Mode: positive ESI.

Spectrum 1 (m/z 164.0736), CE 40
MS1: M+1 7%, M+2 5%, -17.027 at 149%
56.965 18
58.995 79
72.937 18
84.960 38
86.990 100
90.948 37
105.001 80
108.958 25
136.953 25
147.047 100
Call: Composition C6H14NO2S+; not identified further. Likely class: Carboxylic acids and derivatives. RT 3.7 min.
Peak formulas, by exact mass: 58.995 = C2H3S+; 86.990 = C3H3OS+ loss of C3H11NO; 105.001 = C3H5O2S+ loss of C3H9N; 147.047 = C6H11O2S+ loss of NH3

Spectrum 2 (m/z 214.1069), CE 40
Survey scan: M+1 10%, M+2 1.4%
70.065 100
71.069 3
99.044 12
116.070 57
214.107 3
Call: Composition C10H16NO4+; not identified further. Likely class: Carboxylic acids and derivatives. RT 3.8 min.
Peak formulas, by exact mass: 70.065 = C4H8N+; 99.044 = C5H7O2+; 116.070 = C5H10NO2+ loss of C5H6O2; 214.107 = C10H16NO4+ (precursor)

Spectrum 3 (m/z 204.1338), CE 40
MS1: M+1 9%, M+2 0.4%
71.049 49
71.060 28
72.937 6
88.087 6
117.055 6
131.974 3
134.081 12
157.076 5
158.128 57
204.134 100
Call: Ion C8H18N3O3+, likely [M+H]+ of C8H17N3O3; structure open. Likely class: Carboxylic acids and derivatives. RT 3.8 min.
Peak formulas, by exact mass: 71.049 = C4H7O+; 71.060 = C3H7N2+; 88.087 = C3H10N3+; 117.055 = C5H9O3+ loss of C3H9N3; 134.081 = C5H12NO3+ loss of C3H6N2; 158.128 = C7H16N3O+ loss of CH2O2; 204.134 = C8H18N3O3+ (precursor)

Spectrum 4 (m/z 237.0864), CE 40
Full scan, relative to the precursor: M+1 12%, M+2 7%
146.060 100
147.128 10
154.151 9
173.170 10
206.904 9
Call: Composition C11H13N2O4+; not identified further. RT 4.0 min.
Peak formulas, by exact mass: 146.060 = C9H8NO+ loss of C2H5NO3
Candidates for C11H12N2O4 [M+H]+, with the chance of each: Formylkynurenine, NC(CC(=O)c1ccccc1NC=O)C(=O)O 34%; none of these 66%

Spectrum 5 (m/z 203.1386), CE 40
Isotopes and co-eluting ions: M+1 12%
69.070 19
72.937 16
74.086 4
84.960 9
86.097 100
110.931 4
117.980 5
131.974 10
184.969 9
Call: Composition C9H19N2O3+; not identified further. Likely class: Carboxylic acids and derivatives. RT 4.4 min.
Peak formulas, by exact mass: 69.070 = C5H9+; 86.097 = C5H12N+
Candidates for C9H18N2O3 [M+H]+, with the chance of each: Leu-ala, CC(C)CC(N)C(=O)NC(C)C(=O)O 23%; H-ile-ala-oh, CCC(C)C(N)C(=O)NC(C)C(=O)O 9%; Ala-Ile, CCC(C)C(NC(=O)C(C)N)C(=O)O 8%; Ala-Leu, CC(C)CC(NC(=O)C(C)N)C(=O)O 4%; none of these 56%

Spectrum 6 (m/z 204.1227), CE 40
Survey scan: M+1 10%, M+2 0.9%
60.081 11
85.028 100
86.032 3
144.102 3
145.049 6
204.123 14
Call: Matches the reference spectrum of Acetylcarnitine. Formula C9H18NO4, ion [M]+, structure O=C(O)CC(C[N+](C)(C)C)OC(C)=O. A positional isomer or stereoisomer could give the same spectrum. (Lipids and lipid-like molecules / Fatty Acyls). RT 4.8 min.
Peak formulas, by exact mass: 60.081 = C3H10N+ protonated trimethylamine; 85.028 = C4H5O2+ acylcarnitine marker; 144.102 = C7H14NO2+ loss of C2H4O2; 145.049 = C6H9O4+ (piece *CC(CC(=O)O)OC(C)=O); 204.123 = C9H18NO4+ (precursor)

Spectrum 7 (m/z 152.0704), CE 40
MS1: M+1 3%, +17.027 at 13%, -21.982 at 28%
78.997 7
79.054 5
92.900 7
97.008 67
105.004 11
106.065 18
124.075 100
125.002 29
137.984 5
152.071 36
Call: Composition C8H10NO2+; not identified further. RT 5.6 min.
Peak formulas, by exact mass: 79.054 = C6H7+ loss of C2H3NO2; 106.065 = C7H8N+ loss of CH2O2; 124.075 = C7H10NO+ loss of CO; 152.071 = C8H10NO2+ (precursor)
Candidates for C8H11NO3 [M+H-H2O]+, with the chance of each: pyridoxine, Cc1ncc(CO)c(CO)c1O 30%; none of these 70%

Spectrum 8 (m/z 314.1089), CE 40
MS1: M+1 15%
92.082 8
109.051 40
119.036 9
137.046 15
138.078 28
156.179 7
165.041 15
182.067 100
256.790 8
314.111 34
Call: Ion C11H16N5O6+, likely [M+H]+ of C11H15N5O6; structure open. Likely class: Purine nucleosides. RT 5.7 min.
Peak formulas, by exact mass: 109.051 = C4H5N4+; 119.036 = C5H3N4+; 137.046 = C5H5N4O+; 138.078 = C5H8N5+; 165.041 = C6H5N4O2+; 182.067 = C6H8N5O2+; 314.111 = C11H16N5O6+ (precursor)
Candidates for C11H15N5O6 [M+H]+, with the chance of each: NC1=NC(C(=O)O)Nc2c1ncn2C1OC(CO)C(O)C1O (in silico) 7%; NC1=NC(=O)C2(CO)N=CN(C3OC(CO)C(O)C3O)C2=N1 4%; none of these 89%

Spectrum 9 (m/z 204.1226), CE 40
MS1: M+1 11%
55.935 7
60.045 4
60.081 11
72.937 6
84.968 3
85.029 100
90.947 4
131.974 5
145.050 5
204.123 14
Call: Composition C9H18NO4+; not identified further. Likely class: Carboxylic acids and derivatives. RT 5.7 min.
Peak formulas, by exact mass: 60.045 = C2H6NO+; 60.081 = C3H10N+; 85.029 = C4H5O2+; 145.050 = C6H9O4+ loss of C3H9N; 204.123 = C9H18NO4+ (precursor)

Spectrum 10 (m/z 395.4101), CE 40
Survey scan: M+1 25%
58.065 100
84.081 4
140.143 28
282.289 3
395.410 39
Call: Putatively HALS: 61260-55-7 (C24H50N4, [M+H]+): CC1(C)CC(NCCCCCCNC2CC(C)(C)NC(C)(C)C2)CC(C)(C)N1. Belongs to Organoheterocyclic compounds. RT 6.0 min.
Peak formulas, by exact mass: 58.065 = C3H8N+; 84.081 = C5H10N+ tetrahydropyridinium (piperidine type); 140.143 = C9H18N+ (piece *C1CC(C)(C)NC(C)(C)C1); 395.410 = C24H51N4+ (precursor)

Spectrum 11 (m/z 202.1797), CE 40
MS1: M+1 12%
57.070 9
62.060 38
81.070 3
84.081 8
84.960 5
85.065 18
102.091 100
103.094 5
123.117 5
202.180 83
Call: 4-Hydroxy-1-(2-hydroxyethyl)-2,2,6,6-tetramethylpiperidine, C11H23NO2, [M+H]+, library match (level 2). SMILES CC1(C)CC(O)CC(C)(C)N1CCO Isomers are not excluded. RT 6.0 min.
Peak formulas, by exact mass: 57.070 = C4H9+; 62.060 = C2H8NO+; 81.070 = C6H9+; 84.081 = C5H10N+ tetrahydropyridinium (piperidine type); 85.065 = C5H9O+; 102.091 = C5H12NO+; 123.117 = C9H15+ loss of C2H9NO2; 202.180 = C11H24NO2+ (precursor)

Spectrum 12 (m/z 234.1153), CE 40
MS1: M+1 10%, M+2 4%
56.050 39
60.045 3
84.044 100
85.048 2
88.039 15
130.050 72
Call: Ion formula probably C10H20NO3S+. Likely class: Carboxylic acids and derivatives. RT 6.2 min.
Peak formulas, by exact mass: 56.050 = C3H6N+; 84.044 = C4H6NO+; 88.039 = C3H6NO2+; 130.050 = C5H8NO3+
Candidates, with the chance of each: CCCC[S+](C)CC(NC(C)=O)C(=O)O as [M]+ (in silico) 13%; 2-acetamido-3-pentylsulfanylpropanoic acid, CCCCCSCC(NC(C)=O)C(=O)O as [M+H]+ 3%; none of these 84%

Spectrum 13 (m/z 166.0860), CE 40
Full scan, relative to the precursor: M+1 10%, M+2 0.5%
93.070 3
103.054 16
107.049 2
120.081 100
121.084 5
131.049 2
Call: C9H11NO2, seen as [M+H]+. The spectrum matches Phenylalanine, NC(Cc1ccccc1)C(=O)O (MSI level 2). Class: Carboxylic acids and derivatives. RT 6.3 min.
Peak formulas, by exact mass: 93.070 = C7H9+ loss of C2H3NO2; 103.054 = C8H7+ loss of CH5NO2; 107.049 = C7H7O+ loss of C2H5NO; 120.081 = C8H10N+ loss of CH2O2; 131.049 = C9H7O+ loss of H2O + NH3

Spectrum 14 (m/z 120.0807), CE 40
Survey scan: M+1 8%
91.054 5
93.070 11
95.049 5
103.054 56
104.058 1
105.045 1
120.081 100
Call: Composition C8H10N+; not identified further. Possibly formed in the source. May be an in-source fragment of scan 13. RT 6.3 min.
Peak formulas, by exact mass: 91.054 = C7H7+ loss of CH3N; 93.070 = C7H9+ loss of HCN; 103.054 = C8H7+ loss of NH3; 120.081 = C8H10N+ (precursor)

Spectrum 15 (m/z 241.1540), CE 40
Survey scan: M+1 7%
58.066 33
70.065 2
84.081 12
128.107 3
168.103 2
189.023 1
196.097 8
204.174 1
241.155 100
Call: Composition C12H21N2O3+; not identified further. Likely class: Carboxylic acids and derivatives. RT 6.3 min.
Peak formulas, by exact mass: 58.066 = C3H8N+; 70.065 = C4H8N+; 84.081 = C5H10N+; 128.107 = C7H14NO+; 196.097 = C10H14NO3+ loss of C2H7N; 241.155 = C12H21N2O3+ (precursor)
Candidates, with the chance of each: N,N-dimethyl-prolyl-proline, C[N+]1(C)CCCC1C(=O)N1CCCC1C(=O)O as [M]+ 30%; CN(C)CCC=CC(=O)N1CCCC1C(=O)O as [M+H]+ (in silico) 3%; none of these 67%

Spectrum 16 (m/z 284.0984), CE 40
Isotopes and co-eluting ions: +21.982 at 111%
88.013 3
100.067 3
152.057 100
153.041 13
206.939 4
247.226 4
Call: Ion C10H14N5O5+, likely [M+H]+ of C10H13N5O5; structure open. RT 6.3 min.
Peak formulas, by exact mass: 152.057 = C5H6N5O+; 153.041 = C5H5N4O2+
Candidates for C10H13N5O5 [M+H]+, with the chance of each: Guanosine, Nc1nc2c(ncn2C2OC(CO)C(O)C2O)c(=O)[nH]1 30%; Crotonoside, Nc1nc(O)nc2c1ncn2C1OC(CO)C(O)C1O 5%; none of these 65%

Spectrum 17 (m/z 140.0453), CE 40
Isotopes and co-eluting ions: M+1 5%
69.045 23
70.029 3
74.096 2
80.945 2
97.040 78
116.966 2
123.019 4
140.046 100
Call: Composition C5H6N3O2+; not identified further. RT 6.4 min.
Peak formulas, by exact mass: 69.045 = C3H5N2+ loss of C2HNO2; 70.029 = C3H4NO+ loss of C2H2N2O; 97.040 = C4H5N2O+ loss of HNCO; 123.019 = C5H3N2O2+ loss of NH3; 140.046 = C5H6N3O2+ (precursor)

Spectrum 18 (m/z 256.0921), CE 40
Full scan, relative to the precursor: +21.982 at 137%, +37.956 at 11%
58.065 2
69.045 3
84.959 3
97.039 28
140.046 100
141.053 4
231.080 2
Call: Composition C10H14N3O5+; not identified further. Likely class: Pyrimidine nucleosides. RT 6.4 min.
Peak formulas, by exact mass: 97.039 = C4H5N2O+; 140.046 = C5H6N3O2+

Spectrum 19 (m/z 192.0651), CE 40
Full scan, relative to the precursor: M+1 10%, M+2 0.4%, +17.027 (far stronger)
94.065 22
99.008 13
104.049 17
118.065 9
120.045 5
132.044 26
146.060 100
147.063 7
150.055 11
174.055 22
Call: Composition C10H10NO3+; not identified further. RT 6.5 min.
Peak formulas, by exact mass: 94.065 = C6H8N+ loss of C4H2O3; 99.008 = C4H3O3+ loss of C6H7N; 104.049 = C7H6N+ loss of C3H4O3; 118.065 = C8H8N+ loss of C2H2O3; 120.045 = C7H6NO+ loss of C3H4O2; 132.044 = C8H6NO+ loss of C2H4O2; 146.060 = C9H8NO+ loss of CH2O2; 150.055 = C8H8NO2+ loss of C2H2O; 174.055 = C10H8NO2+ loss of H2O

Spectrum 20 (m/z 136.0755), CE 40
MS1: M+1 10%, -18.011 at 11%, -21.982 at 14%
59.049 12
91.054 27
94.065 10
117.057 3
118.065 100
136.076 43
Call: Composition C8H10NO+; not identified further. Possibly formed in the source. RT 6.5 min.
Peak formulas, by exact mass: 59.049 = C3H7O+ loss of C5H3N; 91.054 = C7H7+ loss of CH3NO; 94.065 = C6H8N+ loss of C2H2O; 118.065 = C8H8N+ loss of H2O; 136.076 = C8H10NO+ (precursor)

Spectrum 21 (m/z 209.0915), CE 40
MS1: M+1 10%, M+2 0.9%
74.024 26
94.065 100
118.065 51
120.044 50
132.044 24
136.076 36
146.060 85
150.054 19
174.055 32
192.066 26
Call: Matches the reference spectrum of Kynurenine. Formula C10H12N2O3, ion [M+H]+, structure Nc1ccccc1C(=O)CC(N)C(=O)O. Class: Organooxygen compounds. RT 6.5 min.
Peak formulas, by exact mass: 74.024 = C2H4NO2+; 94.065 = C6H8N+ (piece *c1ccccc1N); 118.065 = C8H8N+ loss of C2H5NO3; 120.044 = C7H6NO+ (piece *C(=O)c1ccccc1N); 132.044 = C8H6NO+ loss of C2H7NO2; 136.076 = C8H10NO+ (piece *CC(=O)c1ccccc1N); 146.060 = C9H8NO+ loss of CH5NO2; 150.054 = C8H8NO2+ loss of C2H5NO; 174.055 = C10H8NO2+ loss of H2O + NH3; 192.066 = C10H10NO3+ loss of NH3

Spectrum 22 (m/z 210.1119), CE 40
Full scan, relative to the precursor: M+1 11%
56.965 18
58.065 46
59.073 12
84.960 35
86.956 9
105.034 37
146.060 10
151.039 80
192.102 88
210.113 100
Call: Composition C11H16NO3+; not identified further. RT 6.6 min.
Peak formulas, by exact mass: 58.065 = C3H8N+; 105.034 = C7H5O+; 146.060 = C9H8NO+ loss of C2H8O2; 151.039 = C8H7O3+ loss of C3H9N; 192.102 = C11H14NO2+ loss of H2O; 210.113 = C11H16NO3+ (precursor)

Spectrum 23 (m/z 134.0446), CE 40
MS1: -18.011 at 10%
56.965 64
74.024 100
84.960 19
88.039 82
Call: [M+H]+ of C4H7NO4: Aspartic acid, NC(CC(=O)O)C(=O)O. Likely class: Carboxylic acids and derivatives. RT 6.7 min.
Peak formulas, by exact mass: 74.024 = C2H4NO2+ loss of C2H4O2; 88.039 = C3H6NO2+ loss of CH2O2
Candidates for C4H7NO4 [M+H]+, with the chance of each: Aspartic acid, NC(CC(=O)O)C(=O)O 92%; none of these 8%

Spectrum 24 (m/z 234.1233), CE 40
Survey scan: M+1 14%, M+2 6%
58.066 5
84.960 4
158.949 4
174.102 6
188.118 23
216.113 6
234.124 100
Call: Ion C12H16N3O2+, likely [M+H]+ of C12H15N3O2; structure open. RT 6.7 min.
Peak formulas, by exact mass: 58.066 = C3H8N+; 174.102 = C10H12N3+ loss of C2H4O2; 188.118 = C11H14N3+ loss of CH2O2; 216.113 = C12H14N3O+ loss of H2O; 234.124 = C12H16N3O2+ (precursor)

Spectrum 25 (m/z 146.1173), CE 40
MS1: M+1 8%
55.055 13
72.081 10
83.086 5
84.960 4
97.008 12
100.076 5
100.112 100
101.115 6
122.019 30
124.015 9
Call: Composition C7H16NO2+; not identified further. Likely class: Carboxylic acids and derivatives. RT 6.7 min.
Peak formulas, by exact mass: 55.055 = C4H7+ loss of C3H9NO2; 72.081 = C4H10N+ loss of C3H6O2; 83.086 = C6H11+ loss of CH5NO2; 100.076 = C5H10NO+ loss of C2H6O; 100.112 = C6H14N+ loss of CH2O2

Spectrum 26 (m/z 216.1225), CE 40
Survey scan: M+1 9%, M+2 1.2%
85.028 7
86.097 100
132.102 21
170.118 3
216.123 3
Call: Ion C10H18NO4+, likely [M+H]+ of C10H17NO4; structure open. Likely class: Carboxylic acids and derivatives. RT 6.7 min.
Peak formulas, by exact mass: 85.028 = C4H5O2+; 86.097 = C5H12N+; 132.102 = C6H14NO2+ loss of C4H4O2; 216.123 = C10H18NO4+ (precursor)
Candidates for C10H17NO4 [M+H]+, with the chance of each: 4-methyl-2-(4-oxobutanoylamino)pentanoic acid, CC(C)CC(NC(=O)CCC=O)C(=O)O 26%; CCC(C)C(NC(=O)CCC=O)C(=O)O (in silico) 11%; none of these 63%

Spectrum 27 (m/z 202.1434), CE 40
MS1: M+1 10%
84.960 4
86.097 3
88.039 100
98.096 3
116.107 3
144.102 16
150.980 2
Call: Ion C10H20NO3+, likely [M+H]+ of C10H19NO3; structure open. Likely class: Carboxylic acids and derivatives. RT 6.8 min.
Peak formulas, by exact mass: 88.039 = C3H6NO2+; 144.102 = C7H14NO2+ loss of C3H6O
Candidates for C10H19NO3 [M+H]+, with the chance of each: CC(=O)CCNC(CC(C)C)C(=O)O (in silico) 21%; none of these 79%

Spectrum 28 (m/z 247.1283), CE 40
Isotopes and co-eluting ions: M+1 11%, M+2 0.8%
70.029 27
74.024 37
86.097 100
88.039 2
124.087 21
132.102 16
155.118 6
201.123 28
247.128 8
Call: Ion C10H19N2O5+, likely [M+H]+ of C10H18N2O5; structure open. RT 6.9 min.
Peak formulas, by exact mass: 70.029 = C3H4NO+; 74.024 = C2H4NO2+; 86.097 = C5H12N+; 132.102 = C6H14NO2+; 155.118 = C8H15N2O+ loss of C2H4O4; 201.123 = C9H17N2O3+ loss of CH2O2; 247.128 = C10H19N2O5+ (precursor)
Candidates for C10H18N2O5 [M+H]+, with the chance of each: beta-Aspartylleucine, CC(C)CC(NC(=O)CC(N)C(=O)O)C(=O)O 43%; Asp-Ile, CCC(C)C(NC(=O)C(N)CC(=O)O)C(=O)O 3%; none of these 54%

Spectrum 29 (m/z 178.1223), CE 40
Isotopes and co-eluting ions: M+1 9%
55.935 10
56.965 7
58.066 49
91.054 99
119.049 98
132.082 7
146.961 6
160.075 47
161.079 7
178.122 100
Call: Composition C11H16NO+; not identified further. RT 6.9 min.
Peak formulas, by exact mass: 58.066 = C3H8N+; 91.054 = C7H7+ loss of C4H9NO; 119.049 = C8H7O+ loss of C3H9N; 178.122 = C11H16NO+ (precursor)
Candidates for C11H16NO [M]+, with the chance of each: trimethyl-(2-oxo-1-phenylethyl)azanium, C[N+](C)(C)C(C=O)c1ccccc1 9%; (4-formylphenyl)methyl-trimethylazanium, C[N+](C)(C)Cc1ccc(C=O)cc1 9%; trimethyl(phenacyl)azanium, C[N+](C)(C)CC(=O)c1ccccc1 7%; none of these 75%

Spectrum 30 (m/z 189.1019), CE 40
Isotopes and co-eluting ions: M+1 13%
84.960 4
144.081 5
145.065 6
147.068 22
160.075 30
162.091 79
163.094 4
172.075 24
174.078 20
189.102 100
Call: Composition C11H13N2O+; not identified further. RT 7.0 min.
Peak formulas, by exact mass: 144.081 = C10H10N+ loss of CH3NO; 145.065 = C10H9O+ loss of CH4N2; 147.068 = C9H9NO+•; 160.075 = C10H10NO+ loss of CH3N; 162.091 = C10H12NO+ loss of HCN; 172.075 = C11H10NO+ loss of NH3; 174.078 = C10H10N2O+•; 189.102 = C11H13N2O+ (precursor)

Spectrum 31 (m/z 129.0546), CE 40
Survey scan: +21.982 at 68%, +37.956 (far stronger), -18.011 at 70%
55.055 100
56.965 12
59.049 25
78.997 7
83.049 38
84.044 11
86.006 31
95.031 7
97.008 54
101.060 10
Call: Composition C6H9O3+; not identified further. RT 7.1 min.
Peak formulas, by exact mass: 55.055 = C4H7+ loss of C2H2O3; 59.049 = C3H7O+ loss of C3H2O2; 83.049 = C5H7O+ loss of CH2O2; 101.060 = C5H9O2+ loss of CO
Candidates, with the chance of each: adipic acid, O=C(O)CCCCC(=O)O as [M+H-H2O]+ 19%; 3,3-dimethyloxolane-2,5-dione, CC1(C)CC(=O)OC1=O as [M+H]+ 5%; 2-Methylglutaric acid, CC(CCC(=O)O)C(=O)O as [M+H-H2O]+ 4%; 3-ethyloxolane-2,5-dione, CCC1CC(=O)OC1=O as [M+H]+ 3%; none of these 69%

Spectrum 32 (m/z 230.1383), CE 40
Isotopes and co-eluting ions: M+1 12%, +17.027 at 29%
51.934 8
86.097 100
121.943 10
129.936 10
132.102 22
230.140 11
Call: Composition C11H20NO4+; not identified further. Likely class: Carboxylic acids and derivatives. RT 7.2 min.
Peak formulas, by exact mass: 86.097 = C5H12N+; 132.102 = C6H14NO2+ loss of C5H6O2; 230.140 = C11H20NO4+ (precursor)

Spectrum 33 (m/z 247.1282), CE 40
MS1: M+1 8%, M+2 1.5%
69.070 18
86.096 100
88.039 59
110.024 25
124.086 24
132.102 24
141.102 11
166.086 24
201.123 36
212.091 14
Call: [M+H]+ of C10H18N2O5. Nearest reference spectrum aspartylleucine, CC(C)CC(NC(=O)C(N)CC(=O)O)C(=O)O; the fit is partial, so an isomer is as likely. Belongs to Carboxylic acids and derivatives. RT 7.2 min.
Peak formulas, by exact mass: 69.070 = C5H9+; 86.096 = C5H12N+; 88.039 = C3H6NO2+; 110.024 = C5H4NO2+; 132.102 = C6H14NO2+; 141.102 = C7H13N2O+; 166.086 = C9H12NO2+ loss of CH7NO3; 201.123 = C9H17N2O3+ loss of CH2O2; 212.091 = C10H14NO4+ loss of H2O + NH3

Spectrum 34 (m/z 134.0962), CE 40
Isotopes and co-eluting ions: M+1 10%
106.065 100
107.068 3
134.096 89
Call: Composition C9H12N+; not identified further. RT 7.2 min.
Peak formulas, by exact mass: 106.065 = C7H8N+ loss of C2H4; 134.096 = C9H12N+ (precursor)
Candidates for C9H11N [M+H]+, with the chance of each: 1,2,3,4-Tetrahydroquinoline, c1ccc2c(c1)CCCN2 29%; none of these 71%

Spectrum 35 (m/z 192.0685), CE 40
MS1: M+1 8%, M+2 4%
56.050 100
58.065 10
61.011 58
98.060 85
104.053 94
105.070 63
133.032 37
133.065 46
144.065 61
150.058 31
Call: Tentative: N-acetyl-dl-methionine (C7H13NO3S, [M+H]+), CSCCC(N=C(C)O)C(=O)O, or a close isomer. Compound class: Carboxylic acids and derivatives. RT 7.3 min.
Peak formulas, by exact mass: 56.050 = C3H6N+; 61.011 = C2H5S+; 98.060 = C5H8NO+ loss of C2H6O2S; 104.053 = C4H10NS+ loss of C3H4O3; 133.032 = C5H9O2S+ loss of C2H5NO; 144.065 = C6H10NO3+ loss of CH4S; 150.058 = C5H12NO2S+ loss of C2H2O

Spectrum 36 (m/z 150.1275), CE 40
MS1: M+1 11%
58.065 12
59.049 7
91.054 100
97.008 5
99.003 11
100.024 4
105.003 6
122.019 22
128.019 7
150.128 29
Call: Composition C10H16N+; not identified further. Likely class: Benzene and substituted derivatives. RT 7.3 min.
Peak formulas, by exact mass: 58.065 = C3H8N+ loss of C7H8; 91.054 = C7H7+ loss of C3H9N; 150.128 = C10H16N+ (precursor)
Candidates, with the chance of each: Benzyltrimethylammonium, C[N+](C)(C)Cc1ccccc1 as [M]+ 37%; Methamphetamine, CNC(C)Cc1ccccc1 as [M+H]+ 6%; none of these 57%

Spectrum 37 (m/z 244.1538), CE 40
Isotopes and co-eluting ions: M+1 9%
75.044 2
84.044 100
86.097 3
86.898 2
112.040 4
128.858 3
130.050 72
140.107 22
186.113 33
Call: Composition C12H22NO4+; not identified further. RT 7.3 min.
Peak formulas, by exact mass: 84.044 = C4H6NO+; 112.040 = C5H6NO2+; 130.050 = C5H8NO3+; 140.107 = C8H14NO+; 186.113 = C9H16NO3+ loss of C3H6O

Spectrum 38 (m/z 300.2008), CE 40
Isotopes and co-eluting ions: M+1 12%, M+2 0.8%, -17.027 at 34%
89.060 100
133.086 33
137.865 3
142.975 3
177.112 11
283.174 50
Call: [M+NH4]+ of C12H26O7: Hexaethylene glycol, OCCOCCOCCOCCOCCOCCO. Likely class: Organooxygen compounds. RT 7.3 min.
Peak formulas, by exact mass: 89.060 = C4H9O2+ (piece *CCOCCO); 133.086 = C6H13O3+ (piece *CCOCCOCCO); 283.174 = C12H27O7+ loss of NH3
Candidates for C12H26O7 [M+NH4]+, with the chance of each: Hexaethylene glycol, OCCOCCOCCOCCOCCOCCO 94%; none of these 6%

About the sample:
Species: Canis lupus familiaris
Instrument: Thermo Q Exactive Orbitrap
Run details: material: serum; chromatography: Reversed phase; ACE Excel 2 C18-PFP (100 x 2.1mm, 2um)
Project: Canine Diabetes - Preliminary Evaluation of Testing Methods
